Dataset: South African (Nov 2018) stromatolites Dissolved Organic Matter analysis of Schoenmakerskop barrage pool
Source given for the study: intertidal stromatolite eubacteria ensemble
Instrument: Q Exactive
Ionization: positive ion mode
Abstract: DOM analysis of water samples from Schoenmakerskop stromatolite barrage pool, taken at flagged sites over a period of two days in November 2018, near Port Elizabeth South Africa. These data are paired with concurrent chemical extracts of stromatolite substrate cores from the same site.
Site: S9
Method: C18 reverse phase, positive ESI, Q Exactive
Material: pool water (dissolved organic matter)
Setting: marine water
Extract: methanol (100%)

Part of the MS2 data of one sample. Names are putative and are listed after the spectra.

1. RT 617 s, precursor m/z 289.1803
95.0855 7.5 (C7H11+); 107.0855 10.8 (C8H11+);
109.0649 6.4 (C7H9O+); 109.1012 6.8 (C8H13+);
121.1012 7.8 (C9H13+); 135.0804 15.3 (C9H11O+);
145.1012 6.7 (C11H13+); 229.1589 6.8 (C16H21O+);
271.1702 6.6 (C18H23O2+); 289.1806 100.0 (C18H25O3+ precursor)
2. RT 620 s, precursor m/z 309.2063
85.0285 91.2 (C4H5O2+); 89.0598 90.7;
95.0856 54.0 (C7H11+); 109.1013 43.8 (C8H13+);
115.0390 100.0 (C5H7O3+); 151.0965 81.1 (C6H15O4+);
152.0999 48.7; 221.1171 97.9 (C13H17O3+);
253.1433 54.4 (C14H21O4+); 291.1956 49.5 (C18H27O3+)
3. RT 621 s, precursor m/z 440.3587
83.0856 3.2; 85.1013 23.5 (C6H13+);
89.0598 100.0 (C4H9O2+); 133.0859 50.4 (C6H13O3+);
141.1637 3.0; 177.1121 16.2 (C8H17O4+);
229.2162 8.2 (C14H29O2+); 273.2424 3.5;
283.1751 15.0 (C12H27O7+); 423.3316 18.4 (C22H47O7+)
4. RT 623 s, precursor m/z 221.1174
105.0699 2.4; 133.1011 3.7;
137.0597 13.8 (C8H9O2+); 161.0961 100.0 (C11H13O+);
165.0546 85.6 (C9H9O3+); 175.1118 22.5 (C12H15O+);
179.1066 68.9 (C11H15O2+); 193.1223 4.5 (C12H17O2+);
203.1066 21.0 (C13H15O2+); 221.1173 80.4 (C13H17O3+ precursor)
5. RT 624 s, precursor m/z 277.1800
137.0598 5.2 (C8H9O2+); 161.0962 100.0 (C11H13O+);
163.0753 7.8 (C10H11O2+); 165.0547 32.8 (C9H9O3+);
175.1118 25.5 (C12H15O+); 179.1067 20.6 (C11H15O2+);
203.1066 67.8 (C13H15O2+); 219.1381 9.5 (C14H19O2+);
221.1174 78.6 (C13H17O3+); 277.1803 10.7 (C17H25O3+ precursor)

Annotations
1 (289.1803): Ion formula C18H25O3+; adduct and structure open.
2 (309.2063): Ion formula C18H29O4+; adduct and structure open.
3 (440.3587): Likely formula C22H46O7 ([M+NH4]+, ion C22H50NO7+). Likely class: Organooxygen compounds.
Chance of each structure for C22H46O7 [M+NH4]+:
CCCCCCCCCCOCCOCCOCCOCCOCCOCCO: 0.45
CC(C)CCCCCCCOCCOCCOCCOCCOCCOCCO: 0.06
something else: 0.49
4 (221.1174): Ion formula C13H17O3+; adduct and structure open.
5 (277.1800): Ion formula C17H25O3+; adduct and structure open.
